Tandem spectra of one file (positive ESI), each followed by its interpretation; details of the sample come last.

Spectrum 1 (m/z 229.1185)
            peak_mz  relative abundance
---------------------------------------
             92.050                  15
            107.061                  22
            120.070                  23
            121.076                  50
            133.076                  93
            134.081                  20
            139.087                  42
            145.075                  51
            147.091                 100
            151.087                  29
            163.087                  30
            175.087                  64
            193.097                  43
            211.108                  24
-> C10H17N2O4+; most likely C10H16N2O4 as [M+H]+. No structure assigned. Likely class: Diazines. Confidence 1.00. It comes off at 1.4 min.
Peak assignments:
- m/z 92.050 C6H6N+
- m/z 107.061 C6H7N2+
- m/z 121.076 C7H9N2+
- m/z 133.076 C8H9N2+ (loss of C2H8O4)
- m/z 139.087 C7H11N2O+ (loss of C3H6O3)
- m/z 145.075 C9H9N2+ (loss of CH8O4)
- m/z 147.091 C9H11N2+ (loss of CH6O4)
- m/z 151.087 C8H11N2O+ (loss of C2H6O3)
- m/z 163.087 C9H11N2O+ (loss of CH6O3)
- m/z 175.087 C10H11N2O+ (loss of 3 H2O)
- m/z 193.097 C10H13N2O2+ (loss of 2 H2O)
- m/z 211.108 C10H15N2O3+ (loss of H2O)

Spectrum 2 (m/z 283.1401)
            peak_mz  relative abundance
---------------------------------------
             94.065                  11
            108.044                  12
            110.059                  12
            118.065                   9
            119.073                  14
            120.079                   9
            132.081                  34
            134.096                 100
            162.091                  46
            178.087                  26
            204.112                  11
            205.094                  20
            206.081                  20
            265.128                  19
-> C12H19N4O4+; most likely C12H18N4O4 as [M+H]+. No structure assigned. Confidence 0.92. It comes off at 1.6 min.
Peak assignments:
- m/z 94.065 C6H8N+
- m/z 108.044 C6H6NO+
- m/z 110.059 C6H8NO+
- m/z 118.065 C8H8N+
- m/z 119.073 C8H9N+•
- m/z 132.081 C9H10N+
- m/z 134.096 C9H12N+
- m/z 162.091 C10H12NO+
- m/z 178.087 C10H12NO2+
- m/z 204.112 C11H14N3O+ (loss of CH5NO3)
- m/z 205.094 C6H13N4O4+ (loss of C6H6)
- m/z 206.081 C11H12NO3+ (loss of CH7N3O)
- m/z 265.128 C12H17N4O3+ (loss of H2O)

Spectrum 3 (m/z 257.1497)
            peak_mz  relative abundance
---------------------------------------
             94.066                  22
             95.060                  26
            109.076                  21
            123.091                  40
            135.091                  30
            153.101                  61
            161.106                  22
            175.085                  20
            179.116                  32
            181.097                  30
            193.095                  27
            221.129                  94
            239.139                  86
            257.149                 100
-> Best ion formula, uncertain: C12H21N2O4+. Confidence 0.64. It comes off at 1.3 min.
Peak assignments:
- m/z 94.066 C6H8N+
- m/z 95.060 C5H7N2+
- m/z 109.076 C6H9N2+
- m/z 123.091 C7H11N2+
- m/z 135.091 C8H11N2+
- m/z 153.101 C8H13N2O+
- m/z 161.106 C10H13N2+ (loss of C2H8O4)
- m/z 181.097 C9H13N2O2+ (loss of C3H8O2)
- m/z 221.129 C12H17N2O2+ (loss of 2 H2O)
- m/z 239.139 C12H19N2O3+ (loss of H2O)
- m/z 257.149 C12H21N2O4+ (precursor)
Chance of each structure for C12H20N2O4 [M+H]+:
- 4-[5-(3,4-dihydroxybutyl)pyrazin-2-yl]butane-1,2-diol, OCC(O)CCc1cnc(CCC(O)CO)cn1 12%
- something else 88%

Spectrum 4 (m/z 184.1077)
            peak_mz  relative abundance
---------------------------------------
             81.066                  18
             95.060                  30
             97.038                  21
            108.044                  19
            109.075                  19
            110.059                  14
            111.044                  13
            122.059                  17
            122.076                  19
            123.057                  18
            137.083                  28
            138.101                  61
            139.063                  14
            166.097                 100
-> C8H14N3O2+; most likely C8H13N3O2 as [M+H]+. No structure assigned. Confidence 0.84. It comes off at 0.5 min.
Peak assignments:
- m/z 95.060 C5H7N2+ (loss of C3H7NO2)
- m/z 108.044 C6H6NO+ (loss of C2H8N2O)
- m/z 109.075 C6H9N2+ (loss of C2H5NO2)
- m/z 110.059 C6H8NO+ (loss of C2H6N2O)
- m/z 111.044 C6H7O2+ (loss of C2H7N3)
- m/z 122.059 C7H8NO+ (loss of CH6N2O)
- m/z 138.101 C7H12N3+ (loss of CH2O2)
- m/z 139.063 C7H9NO2+•
- m/z 166.097 C8H12N3O+ (loss of H2O)

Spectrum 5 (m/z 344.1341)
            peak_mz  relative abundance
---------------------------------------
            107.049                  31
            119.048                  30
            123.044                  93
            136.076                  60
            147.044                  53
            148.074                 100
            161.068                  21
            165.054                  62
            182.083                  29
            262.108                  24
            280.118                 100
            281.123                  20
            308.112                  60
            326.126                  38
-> Ion formula C15H22NO8+; adduct and structure open. Likely class: Carboxylic acids and derivatives. Confidence 1.00. It comes off at 0.7 min.
Peak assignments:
- m/z 107.049 C7H7O+
- m/z 119.048 C8H7O+
- m/z 123.044 C7H7O2+
- m/z 136.076 C8H10NO+
- m/z 147.044 C9H7O2+
- m/z 148.074 C9H10NO+
- m/z 165.054 C9H9O3+
- m/z 262.108 C14H16NO4+ (loss of CH6O4)
- m/z 280.118 C14H18NO5+ (loss of CH2O2 + H2O)
- m/z 308.112 C15H18NO6+ (loss of 2 H2O)

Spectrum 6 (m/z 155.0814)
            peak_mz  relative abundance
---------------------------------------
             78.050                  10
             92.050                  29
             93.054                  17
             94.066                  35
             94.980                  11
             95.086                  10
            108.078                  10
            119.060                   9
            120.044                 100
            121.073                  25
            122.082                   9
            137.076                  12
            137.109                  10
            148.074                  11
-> Ion formula C7H11N2O2+; adduct and structure open. Confidence 0.98. It comes off at 0.9 min.
Peak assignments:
- m/z 92.050 C6H6N+ (loss of CH5NO2)
- m/z 94.066 C6H8N+ (loss of CH3NO2)
- m/z 119.060 C7H7N2+ (loss of 2 H2O)
- m/z 120.044 C7H6NO+ (loss of H2O + NH3)

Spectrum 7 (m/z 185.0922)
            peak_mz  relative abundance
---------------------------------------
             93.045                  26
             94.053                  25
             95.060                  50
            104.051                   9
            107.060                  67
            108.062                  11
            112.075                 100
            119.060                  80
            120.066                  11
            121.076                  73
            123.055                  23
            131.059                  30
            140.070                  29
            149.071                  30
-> C8H13N2O3+; most likely C8H12N2O3 as [M+H]+. No structure assigned. Confidence 0.97. It comes off at 0.8 min.
Peak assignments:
- m/z 93.045 C5H5N2+ (loss of C3H8O3)
- m/z 94.053 C5H6N2+•
- m/z 95.060 C5H7N2+ (loss of C3H6O3)
- m/z 107.060 C6H7N2+ (loss of C2H6O3)
- m/z 112.075 C6H10NO+ (loss of C2H3NO2)
- m/z 119.060 C7H7N2+ (loss of CH6O3)
- m/z 121.076 C7H9N2+ (loss of CH2O2 + H2O)
- m/z 123.055 C6H7N2O+ (loss of C2H6O2)
- m/z 131.059 C8H7N2+ (loss of 3 H2O)
- m/z 140.070 C7H10NO2+ (loss of CH3NO)
- m/z 149.071 C8H9N2O+ (loss of 2 H2O)
Chance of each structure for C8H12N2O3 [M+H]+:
- 4-pyrazin-2-ylbutane-1,2,3-triol, OCC(O)C(O)Cc1cnccn1 49%
- 3-[3-(hydroxymethyl)pyrazin-2-yl]propane-1,2-diol, OCc1nccnc1CC(O)CO 4%
- something else 47%

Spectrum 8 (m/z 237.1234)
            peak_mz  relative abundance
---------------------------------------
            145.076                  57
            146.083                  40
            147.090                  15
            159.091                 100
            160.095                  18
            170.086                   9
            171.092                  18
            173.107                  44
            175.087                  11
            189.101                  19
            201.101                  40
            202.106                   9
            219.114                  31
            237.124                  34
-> Ion formula C12H17N2O3+; adduct and structure open. Confidence 0.99. It comes off at 2.0 min.
Peak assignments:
- m/z 145.076 C9H9N2+ (loss of C3H8O3)
- m/z 146.083 C9H10N2+•
- m/z 159.091 C10H11N2+ (loss of C2H6O3)
- m/z 171.092 C11H11N2+ (loss of CH6O3)
- m/z 173.107 C11H13N2+ (loss of CH2O2 + H2O)
- m/z 175.087 C10H11N2O+ (loss of C2H6O2)
- m/z 189.101 C11H13N2O+ (loss of CH4O2)
- m/z 201.101 C12H13N2O+ (loss of 2 H2O)
- m/z 219.114 C12H15N2O2+ (loss of H2O)
- m/z 237.124 C12H17N2O3+ (precursor)

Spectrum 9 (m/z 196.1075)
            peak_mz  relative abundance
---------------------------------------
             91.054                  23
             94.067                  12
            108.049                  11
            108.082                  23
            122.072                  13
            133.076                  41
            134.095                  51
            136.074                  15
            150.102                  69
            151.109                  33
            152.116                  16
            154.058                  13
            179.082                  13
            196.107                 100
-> Ion formula C9H14N3O2+; adduct and structure open. Confidence 0.99. It comes off at 2.4 min.
Peak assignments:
- m/z 91.054 C7H7+
- m/z 108.082 C7H10N+ (loss of C2H4N2O2)
- m/z 122.072 C6H8N3+ (loss of C3H6O2)
- m/z 133.076 C8H9N2+ (loss of CH5NO2)
- m/z 150.102 C8H12N3+ (loss of CH2O2)
- m/z 151.109 C8H13N3+•
- m/z 179.082 C9H11N2O2+ (loss of NH3)
- m/z 196.107 C9H14N3O2+ (precursor)

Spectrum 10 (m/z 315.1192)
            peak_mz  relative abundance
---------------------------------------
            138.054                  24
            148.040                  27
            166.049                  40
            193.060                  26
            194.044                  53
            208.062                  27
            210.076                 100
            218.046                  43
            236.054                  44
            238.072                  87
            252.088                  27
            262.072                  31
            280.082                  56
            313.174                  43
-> Ion formula C13H19N2O7+; adduct and structure open. Confidence 0.94. It comes off at 1.3 min.
Peak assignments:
- m/z 138.054 C7H8NO2+
- m/z 148.040 C8H6NO2+
- m/z 166.049 C8H8NO3+
- m/z 193.060 C9H9N2O3+
- m/z 194.044 C9H8NO4+
- m/z 210.076 C10H12NO4+
- m/z 218.046 C11H8NO4+ (loss of C2H11NO3)
- m/z 236.054 C11H10NO5+ (loss of C2H9NO2)
- m/z 238.072 C11H12NO5+ (loss of C2H7NO2)
- m/z 252.088 C12H14NO5+ (loss of CH5NO2)
- m/z 262.072 C13H12NO5+ (loss of 2 H2O + NH3)
- m/z 280.082 C13H14NO6+ (loss of H2O + NH3)

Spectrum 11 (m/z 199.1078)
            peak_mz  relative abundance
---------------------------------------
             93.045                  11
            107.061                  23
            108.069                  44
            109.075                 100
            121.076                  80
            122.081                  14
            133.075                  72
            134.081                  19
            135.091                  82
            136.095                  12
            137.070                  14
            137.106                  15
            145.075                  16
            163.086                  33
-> Ion formula C9H15N2O3+; adduct and structure open. Likely class: Diazines. Confidence 1.00. It comes off at 1.9 min.
Peak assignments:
- m/z 93.045 C5H5N2+
- m/z 107.061 C6H7N2+ (loss of C3H8O3)
- m/z 108.069 C6H8N2+•
- m/z 109.075 C6H9N2+ (loss of C3H6O3)
- m/z 121.076 C7H9N2+ (loss of C2H6O3)
- m/z 133.075 C8H9N2+ (loss of CH6O3)
- m/z 135.091 C8H11N2+ (loss of CH2O2 + H2O)
- m/z 137.106 C8H13N2+ (loss of CH2O3)
- m/z 163.086 C9H11N2O+ (loss of 2 H2O)

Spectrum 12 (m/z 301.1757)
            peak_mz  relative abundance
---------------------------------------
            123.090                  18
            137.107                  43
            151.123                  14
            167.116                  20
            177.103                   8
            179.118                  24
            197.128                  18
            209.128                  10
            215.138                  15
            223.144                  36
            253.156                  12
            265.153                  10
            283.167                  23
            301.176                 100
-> Best formula C14H24N2O5 as [M+H]+; not identified further. It comes off at 2.3 min.
Peak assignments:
- m/z 137.107 C8H13N2+
- m/z 151.123 C9H15N2+
- m/z 179.118 C10H15N2O+
- m/z 197.128 C10H17N2O2+
- m/z 209.128 C11H17N2O2+ (loss of C3H8O3)
- m/z 215.138 C10H19N2O3+ (loss of C4H6O2)
- m/z 223.144 C12H19N2O2+ (loss of C2H6O3)
- m/z 253.156 C13H21N2O3+ (loss of CH4O2)
- m/z 265.153 C14H21N2O3+ (loss of 2 H2O)
- m/z 283.167 C14H23N2O4+ (loss of H2O)
- m/z 301.176 C14H25N2O5+ (precursor)

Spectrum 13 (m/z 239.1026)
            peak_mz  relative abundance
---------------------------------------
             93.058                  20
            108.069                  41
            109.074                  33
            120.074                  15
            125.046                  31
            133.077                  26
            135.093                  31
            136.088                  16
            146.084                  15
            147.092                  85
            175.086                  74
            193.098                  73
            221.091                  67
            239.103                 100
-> C11H15N2O4+; most likely C11H14N2O4 as [M+H]+. No structure assigned. Confidence 0.96. It comes off at 1.8 min.
Peak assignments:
- m/z 93.058 C6H7N+•
- m/z 108.069 C6H8N2+•
- m/z 125.046 C6H7NO2+•
- m/z 133.077 C8H9N2+
- m/z 136.088 C9H12O+•
- m/z 146.084 C9H10N2+•
- m/z 147.092 C9H11N2+ (loss of C2H4O4)
- m/z 175.086 C10H11N2O+ (loss of CH2O2 + H2O)
- m/z 193.098 C10H13N2O2+ (loss of CH2O2)
- m/z 221.091 C11H13N2O3+ (loss of H2O)
- m/z 239.103 C11H15N2O4+ (precursor)

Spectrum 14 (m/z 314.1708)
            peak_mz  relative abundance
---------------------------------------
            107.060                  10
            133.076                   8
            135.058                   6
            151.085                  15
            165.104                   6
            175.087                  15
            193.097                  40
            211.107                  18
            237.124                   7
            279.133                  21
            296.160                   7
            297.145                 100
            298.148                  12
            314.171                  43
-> C14H24N3O5+; most likely C14H20N2O5 as [M+NH4]+. No structure assigned. Confidence 0.84. It comes off at 1.0 min.
Peak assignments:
- m/z 107.060 C6H7N2+
- m/z 133.076 C8H9N2+
- m/z 151.085 C8H11N2O+
- m/z 193.097 C10H13N2O2+
- m/z 211.107 C10H15N2O3+
- m/z 237.124 C12H17N2O3+ (loss of C2H7NO2)
- m/z 279.133 C14H19N2O4+ (loss of H2O + NH3)
- m/z 296.160 C14H22N3O4+ (loss of H2O)
- m/z 297.145 C14H21N2O5+ (loss of NH3)
- m/z 314.171 C14H24N3O5+ (precursor)

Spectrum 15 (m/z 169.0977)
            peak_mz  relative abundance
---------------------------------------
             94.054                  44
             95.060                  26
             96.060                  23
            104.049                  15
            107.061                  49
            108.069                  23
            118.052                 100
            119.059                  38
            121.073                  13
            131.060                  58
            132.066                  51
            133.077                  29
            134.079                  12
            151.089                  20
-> C8H13N2O2+; most likely C8H12N2O2 as [M+H]+. No structure assigned. Likely class: Diazines. Confidence 0.95. It comes off at 2.1 min.
Peak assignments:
- m/z 94.054 C5H6N2+•
- m/z 95.060 C5H7N2+ (loss of C3H6O2)
- m/z 104.049 C7H6N+ (loss of CH7NO2)
- m/z 107.061 C6H7N2+ (loss of C2H6O2)
- m/z 108.069 C6H8N2+•
- m/z 118.052 C7H6N2+•
- m/z 119.059 C7H7N2+ (loss of CH6O2)

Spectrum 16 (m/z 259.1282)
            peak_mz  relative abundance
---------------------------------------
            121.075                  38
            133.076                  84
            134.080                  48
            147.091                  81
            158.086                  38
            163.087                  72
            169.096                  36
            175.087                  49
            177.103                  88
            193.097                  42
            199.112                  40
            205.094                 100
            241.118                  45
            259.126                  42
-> C11H19N2O5+; most likely C11H18N2O5 as [M+H]+. No structure assigned. Confidence 0.96. It comes off at 1.3 min.
Peak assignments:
- m/z 121.075 C7H9N2+
- m/z 133.076 C8H9N2+
- m/z 134.080 C5H12NO3+
- m/z 147.091 C9H11N2+
- m/z 163.087 C9H11N2O+ (loss of C2H8O4)
- m/z 169.096 C8H13N2O2+ (loss of C3H6O3)
- m/z 175.087 C10H11N2O+ (loss of CH8O4)
- m/z 177.103 C10H13N2O+ (loss of CH6O4)
- m/z 193.097 C10H13N2O2+ (loss of CH6O3)
- m/z 241.118 C11H17N2O4+ (loss of H2O)
- m/z 259.126 C11H19N2O5+ (precursor)
Chance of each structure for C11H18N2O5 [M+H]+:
- 4-[5-(2,3-dihydroxypropyl)pyrazin-2-yl]butane-1,2,3-triol, OCC(O)Cc1cnc(CC(O)C(O)CO)cn1 6%
- 4-[6-(2,3-dihydroxypropyl)pyrazin-2-yl]butane-1,2,3-triol, OCC(O)Cc1cncc(CC(O)C(O)CO)n1 5%
- something else 89%

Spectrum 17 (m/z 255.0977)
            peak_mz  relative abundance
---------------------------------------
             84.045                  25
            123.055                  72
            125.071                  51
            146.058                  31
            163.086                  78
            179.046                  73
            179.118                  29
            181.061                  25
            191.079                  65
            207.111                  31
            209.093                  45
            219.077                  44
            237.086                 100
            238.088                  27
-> Best ion formula, uncertain: C11H15N2O5+. Confidence 0.88. It comes off at 2.5 min.
Peak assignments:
- m/z 84.045 C4H6NO+
- m/z 123.055 C6H7N2O+
- m/z 125.071 C6H9N2O+
- m/z 163.086 C9H11N2O+ (loss of C2H4O4)
- m/z 179.046 C8H7N2O3+ (loss of C3H8O2)
- m/z 181.061 C8H9N2O3+ (loss of C3H6O2)
- m/z 209.093 C10H13N2O3+ (loss of CH2O2)
- m/z 219.077 C11H11N2O3+ (loss of 2 H2O)
- m/z 237.086 C11H13N2O4+ (loss of H2O)

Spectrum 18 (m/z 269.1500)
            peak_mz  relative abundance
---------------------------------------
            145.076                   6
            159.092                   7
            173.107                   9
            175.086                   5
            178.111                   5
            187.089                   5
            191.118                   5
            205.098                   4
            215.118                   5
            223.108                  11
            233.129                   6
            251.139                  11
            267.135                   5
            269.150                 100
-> C13H21N2O4+; most likely C13H20N2O4 as [M+H]+. No structure assigned. Confidence 0.87. It comes off at 0.6 min.
Peak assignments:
- m/z 145.076 C9H9N2+
- m/z 159.092 C10H11N2+
- m/z 173.107 C11H13N2+ (loss of C2H8O4)
- m/z 175.086 C10H11N2O+ (loss of C3H10O3)
- m/z 178.111 C10H14N2O+•
- m/z 191.118 C11H15N2O+ (loss of C2H6O3)
- m/z 205.098 C11H13N2O2+ (loss of C2H8O2)
- m/z 215.118 C13H15N2O+ (loss of 3 H2O)
- m/z 223.108 C11H15N2O3+ (loss of C2H6O)
- m/z 233.129 C13H17N2O2+ (loss of 2 H2O)
- m/z 251.139 C13H19N2O3+ (loss of H2O)
- m/z 269.150 C13H21N2O4+ (precursor)

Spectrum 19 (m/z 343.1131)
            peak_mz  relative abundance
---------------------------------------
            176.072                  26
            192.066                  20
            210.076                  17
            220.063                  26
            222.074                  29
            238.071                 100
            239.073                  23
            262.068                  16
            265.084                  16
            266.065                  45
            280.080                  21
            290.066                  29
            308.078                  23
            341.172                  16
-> Ion formula C14H19N2O8+; adduct and structure open. Confidence 0.97. It comes off at 2.1 min.
Peak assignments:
- m/z 176.072 C10H10NO2+
- m/z 192.066 C10H10NO3+
- m/z 210.076 C10H12NO4+
- m/z 238.071 C11H12NO5+
- m/z 262.068 C10H14O8+•
- m/z 266.065 C12H12NO6+ (loss of C2H7NO2)
- m/z 280.080 C13H14NO6+ (loss of CH5NO2)
- m/z 290.066 C14H12NO6+ (loss of 2 H2O + NH3)
- m/z 308.078 C14H14NO7+ (loss of H2O + NH3)

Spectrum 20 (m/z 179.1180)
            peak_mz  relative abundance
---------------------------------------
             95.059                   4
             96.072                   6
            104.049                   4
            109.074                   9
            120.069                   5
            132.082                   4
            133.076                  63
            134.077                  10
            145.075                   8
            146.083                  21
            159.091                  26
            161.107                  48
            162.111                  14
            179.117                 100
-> Ion formula C10H15N2O+; adduct and structure open. Confidence 0.99. It comes off at 1.4 min.
Peak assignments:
- m/z 95.059 C5H7N2+ (loss of C5H8O)
- m/z 104.049 C7H6N+ (loss of C3H9NO)
- m/z 133.076 C8H9N2+ (loss of C2H6O)
- m/z 146.083 C9H10N2+•
- m/z 161.107 C10H13N2+ (loss of H2O)
- m/z 179.117 C10H15N2O+ (precursor)

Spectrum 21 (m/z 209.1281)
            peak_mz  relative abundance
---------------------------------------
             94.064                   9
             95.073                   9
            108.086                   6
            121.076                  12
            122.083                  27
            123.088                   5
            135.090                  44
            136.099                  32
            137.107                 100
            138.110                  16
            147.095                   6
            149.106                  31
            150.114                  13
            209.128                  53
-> Ion formula C11H17N2O2+; adduct and structure open. Confidence 0.99. It comes off at 1.2 min.
Peak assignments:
- m/z 94.064 C6H8N+
- m/z 121.076 C7H9N2+ (loss of C4H8O2)
- m/z 122.083 C7H10N2+•
- m/z 136.099 C8H12N2+•
- m/z 137.107 C8H13N2+ (loss of C3H4O2)
- m/z 149.106 C9H13N2+ (loss of C2H4O2)
- m/z 150.114 C9H14N2+•
- m/z 209.128 C11H17N2O2+ (precursor)

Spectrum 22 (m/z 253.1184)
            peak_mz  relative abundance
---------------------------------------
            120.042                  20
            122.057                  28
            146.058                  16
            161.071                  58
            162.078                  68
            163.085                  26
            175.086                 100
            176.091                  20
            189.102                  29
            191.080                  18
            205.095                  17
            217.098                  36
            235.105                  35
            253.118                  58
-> Ion formula C12H17N2O4+; adduct and structure open. Confidence 1.00. It comes off at 2.1 min.
Peak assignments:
- m/z 161.071 C9H9N2O+ (loss of C3H8O3)
- m/z 162.078 C9H10N2O+•
- m/z 175.086 C10H11N2O+ (loss of C2H6O3)
- m/z 189.102 C11H13N2O+ (loss of CH2O2 + H2O)
- m/z 191.080 C10H11N2O2+ (loss of C2H6O2)
- m/z 217.098 C12H13N2O2+ (loss of 2 H2O)
- m/z 253.118 C12H17N2O4+ (precursor)

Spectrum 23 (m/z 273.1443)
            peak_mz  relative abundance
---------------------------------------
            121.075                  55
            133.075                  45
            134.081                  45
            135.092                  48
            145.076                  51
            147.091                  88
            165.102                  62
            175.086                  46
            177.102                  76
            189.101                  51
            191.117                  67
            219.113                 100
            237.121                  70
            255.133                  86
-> C12H21N2O5+; most likely C12H20N2O5 as [M+H]+. No structure assigned. Confidence 0.99. It comes off at 2.1 min.
Peak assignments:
- m/z 121.075 C7H9N2+
- m/z 133.075 C8H9N2+
- m/z 134.081 C5H12NO3+
- m/z 135.092 C8H11N2+
- m/z 145.076 C9H9N2+
- m/z 147.091 C9H11N2+
- m/z 165.102 C9H13N2O+
- m/z 175.086 C10H11N2O+ (loss of C2H10O4)
- m/z 177.102 C10H13N2O+ (loss of C2H8O4)
- m/z 189.101 C11H13N2O+ (loss of CH8O4)
- m/z 191.117 C11H15N2O+ (loss of CH6O4)
- m/z 219.113 C12H15N2O2+ (loss of 3 H2O)
- m/z 255.133 C12H19N2O4+ (loss of H2O)
Chance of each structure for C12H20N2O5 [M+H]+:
- 4-[5-(3,4-dihydroxybutyl)pyrazin-2-yl]butane-1,2,3-triol, OCC(O)CCc1cnc(CC(O)C(O)CO)cn1 18%
- something else 82%

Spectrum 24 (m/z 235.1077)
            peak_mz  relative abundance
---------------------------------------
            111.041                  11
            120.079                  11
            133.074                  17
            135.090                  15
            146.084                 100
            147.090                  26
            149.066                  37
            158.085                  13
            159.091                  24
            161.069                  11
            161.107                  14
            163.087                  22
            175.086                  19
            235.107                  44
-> Ion formula C12H15N2O3+; adduct and structure open. Confidence 0.90. It comes off at 1.4 min.
Peak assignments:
- m/z 146.084 C9H10N2+•
- m/z 158.085 C10H10N2+•
- m/z 159.091 C10H11N2+ (loss of C2H4O3)
- m/z 161.107 C10H13N2+ (loss of C2H2O3)
- m/z 163.087 C9H11N2O+ (loss of C3H4O2)
- m/z 175.086 C10H11N2O+ (loss of C2H4O2)
- m/z 235.107 C12H15N2O3+ (precursor)

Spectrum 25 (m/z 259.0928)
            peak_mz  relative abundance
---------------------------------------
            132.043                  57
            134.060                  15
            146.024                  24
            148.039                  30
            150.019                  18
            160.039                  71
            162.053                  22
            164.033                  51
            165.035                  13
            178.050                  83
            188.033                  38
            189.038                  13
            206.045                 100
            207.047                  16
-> Ion formula C10H15N2O6+; adduct and structure open. Confidence 0.99. It comes off at 2.2 min.
Peak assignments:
- m/z 134.060 C8H8NO+
- m/z 148.039 C8H6NO2+
- m/z 150.019 C7H4NO3+
- m/z 160.039 C9H6NO2+ (loss of CH9NO4)
- m/z 164.033 C8H6NO3+ (loss of C2H9NO3)
- m/z 178.050 C9H8NO3+ (loss of CH7NO3)
- m/z 188.033 C10H6NO3+ (loss of H9NO3)
- m/z 206.045 C10H8NO4+ (loss of 2 H2O + NH3)

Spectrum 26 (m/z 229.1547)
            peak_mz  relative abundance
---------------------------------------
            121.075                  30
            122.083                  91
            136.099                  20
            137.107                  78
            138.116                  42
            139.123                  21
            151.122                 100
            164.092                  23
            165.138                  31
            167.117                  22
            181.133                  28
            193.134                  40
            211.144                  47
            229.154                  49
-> C11H21N2O3+; most likely C11H20N2O3 as [M+H]+. No structure assigned. Confidence 0.95. It comes off at 1.3 min.
Peak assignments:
- m/z 121.075 C7H9N2+
- m/z 122.083 C7H10N2+•
- m/z 136.099 C8H12N2+•
- m/z 137.107 C8H13N2+ (loss of C3H8O3)
- m/z 139.123 C8H15N2+ (loss of C3H6O3)
- m/z 151.122 C9H15N2+ (loss of C2H6O3)
- m/z 165.138 C10H17N2+ (loss of CH2O2 + H2O)
- m/z 167.117 C9H15N2O+ (loss of C2H6O2)
- m/z 181.133 C10H17N2O+ (loss of CH4O2)
- m/z 193.134 C11H17N2O+ (loss of 2 H2O)
- m/z 211.144 C11H19N2O2+ (loss of H2O)
- m/z 229.154 C11H21N2O3+ (precursor)

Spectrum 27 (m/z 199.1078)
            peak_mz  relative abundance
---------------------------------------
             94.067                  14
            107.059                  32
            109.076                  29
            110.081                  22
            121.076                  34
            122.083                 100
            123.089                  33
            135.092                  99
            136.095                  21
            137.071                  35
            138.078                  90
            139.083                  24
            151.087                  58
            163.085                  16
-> Ion formula C9H15N2O3+; adduct and structure open. Confidence 1.00. It comes off at 1.0 min.
Peak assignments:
- m/z 109.076 C6H9N2+ (loss of C3H6O3)
- m/z 121.076 C7H9N2+ (loss of C2H6O3)
- m/z 122.083 C7H10N2+•
- m/z 135.092 C8H11N2+ (loss of CH2O2 + H2O)
- m/z 137.071 C7H9N2O+ (loss of C2H6O2)
- m/z 138.078 C7H10N2O+•
- m/z 151.087 C8H11N2O+ (loss of CH4O2)

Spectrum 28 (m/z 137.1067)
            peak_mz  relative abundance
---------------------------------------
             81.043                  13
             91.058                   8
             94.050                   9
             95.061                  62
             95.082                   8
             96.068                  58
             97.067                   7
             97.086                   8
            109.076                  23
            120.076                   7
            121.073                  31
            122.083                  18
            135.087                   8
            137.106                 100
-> Ion formula C8H13N2+; adduct and structure open. May be an in-source fragment. Confidence 0.92. It comes off at 1.3 min.
Peak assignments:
- m/z 81.043 C4H5N2+ (loss of C4H8)
- m/z 95.061 C5H7N2+ (loss of C3H6)
- m/z 109.076 C6H9N2+ (loss of C2H4)
- m/z 122.083 C7H10N2+•
- m/z 137.106 C8H13N2+ (precursor)

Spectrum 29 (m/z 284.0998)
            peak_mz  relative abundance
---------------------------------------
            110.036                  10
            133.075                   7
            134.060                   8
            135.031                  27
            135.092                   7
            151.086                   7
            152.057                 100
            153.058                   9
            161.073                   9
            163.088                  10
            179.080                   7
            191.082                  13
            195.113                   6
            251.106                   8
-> C10H14N5O5+; most likely C10H13N5O5 as [M+H]+. No structure assigned. Confidence 1.00. It comes off at 1.4 min.
Peak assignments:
- m/z 110.036 C4H4N3O+
- m/z 133.075 C8H9N2+
- m/z 134.060 C8H8NO+
- m/z 135.031 C5H3N4O+
- m/z 135.092 C8H11N2+
- m/z 151.086 C8H11N2O+
- m/z 152.057 C5H6N5O+
- m/z 163.088 C9H11N2O+
Chance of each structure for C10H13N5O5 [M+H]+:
- Guanosine, Nc1nc2c(ncn2C2OC(CO)C(O)C2O)c(=O)[nH]1 16%
- Nc1nc2c(ncn2C2(O)COC(CO)C2O)c(=O)[nH]1 4%
- Crotonoside, Nc1nc(O)nc2c1ncn2C1OC(CO)C(O)C1O 3%
- something else 77%

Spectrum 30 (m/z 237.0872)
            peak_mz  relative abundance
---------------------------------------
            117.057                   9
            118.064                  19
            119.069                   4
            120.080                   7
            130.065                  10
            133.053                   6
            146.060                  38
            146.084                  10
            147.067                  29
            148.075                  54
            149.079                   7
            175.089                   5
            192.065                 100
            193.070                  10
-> C11H13N2O4+; most likely C11H12N2O4 as [M+H]+. No structure assigned. Confidence 0.92. It comes off at 1.7 min.
Peak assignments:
- m/z 118.064 C8H8N+
- m/z 120.080 C8H10N+
- m/z 130.065 C9H8N+
- m/z 146.060 C9H8NO+ (loss of C2H5NO3)
- m/z 146.084 C9H10N2+•
- m/z 147.067 C9H9NO+•
- m/z 148.075 C9H10NO+ (loss of C2H3NO3)
- m/z 192.065 C10H10NO3+ (loss of CH3NO)

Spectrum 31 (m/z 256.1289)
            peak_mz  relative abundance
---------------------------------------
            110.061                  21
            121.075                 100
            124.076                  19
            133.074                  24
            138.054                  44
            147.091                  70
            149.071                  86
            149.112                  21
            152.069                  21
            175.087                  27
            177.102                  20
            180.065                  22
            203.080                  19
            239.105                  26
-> Ion formula C11H18N3O4+; adduct and structure open. Confidence 1.00. It comes off at 1.5 min.
Peak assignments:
- m/z 110.061 C6H8NO+
- m/z 121.075 C7H9N2+
- m/z 124.076 C7H10NO+
- m/z 138.054 C7H8NO2+
- m/z 147.091 C9H11N2+
- m/z 149.071 C8H9N2O+
- m/z 152.069 C8H10NO2+
- m/z 175.087 C10H11N2O+ (loss of CH7NO3)
- m/z 177.102 C10H13N2O+ (loss of CH5NO3)
- m/z 180.065 C9H10NO3+ (loss of C2H8N2O)
- m/z 203.080 C11H11N2O2+ (loss of 2 H2O + NH3)

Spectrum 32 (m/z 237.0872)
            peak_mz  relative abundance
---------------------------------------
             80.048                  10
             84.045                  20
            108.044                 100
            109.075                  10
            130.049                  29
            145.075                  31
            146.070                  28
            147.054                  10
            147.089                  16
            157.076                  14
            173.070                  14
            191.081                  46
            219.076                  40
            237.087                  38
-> Ion formula C11H13N2O4+; adduct and structure open. Confidence 0.98. It comes off at 0.7 min.
Peak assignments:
- m/z 80.048 C5H6N+
- m/z 84.045 C4H6NO+
- m/z 108.044 C6H6NO+
- m/z 130.049 C5H8NO3+
- m/z 145.075 C9H9N2+ (loss of C2H4O4)
- m/z 147.054 C8H7N2O+ (loss of C3H6O3)
- m/z 157.076 C10H9N2+ (loss of CH4O4)
- m/z 173.070 C10H9N2O+ (loss of CH2O2 + H2O)
- m/z 191.081 C10H11N2O2+ (loss of CH2O2)
- m/z 219.076 C11H11N2O3+ (loss of H2O)
- m/z 237.087 C11H13N2O4+ (precursor)

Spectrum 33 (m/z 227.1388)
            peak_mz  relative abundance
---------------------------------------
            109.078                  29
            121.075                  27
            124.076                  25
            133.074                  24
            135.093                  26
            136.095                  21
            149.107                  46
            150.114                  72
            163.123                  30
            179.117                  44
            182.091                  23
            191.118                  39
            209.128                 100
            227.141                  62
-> C11H19N2O3+; most likely C11H18N2O3 as [M+H]+. No structure assigned. Confidence 0.79. It comes off at 0.6 min.
Peak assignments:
- m/z 121.075 C7H9N2+
- m/z 124.076 C7H10NO+
- m/z 135.093 C8H11N2+ (loss of C3H8O3)
- m/z 149.107 C9H13N2+ (loss of C2H6O3)
- m/z 150.114 C9H14N2+•
- m/z 163.123 C10H15N2+ (loss of CH2O2 + H2O)
- m/z 179.117 C10H15N2O+ (loss of CH4O2)
- m/z 191.118 C11H15N2O+ (loss of 2 H2O)
- m/z 209.128 C11H17N2O2+ (loss of H2O)
- m/z 227.141 C11H19N2O3+ (precursor)

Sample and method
Source: Solanum tuberosum
MS platform: maXis Impact
Preparation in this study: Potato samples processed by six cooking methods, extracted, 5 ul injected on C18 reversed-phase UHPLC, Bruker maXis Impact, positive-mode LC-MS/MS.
Sample metadata: flesh color: Purple; strain: All Blue; treatment: Chips; method: C18 reversed-phase, positive polarity, maXis Impact; material: potato tuber
Title: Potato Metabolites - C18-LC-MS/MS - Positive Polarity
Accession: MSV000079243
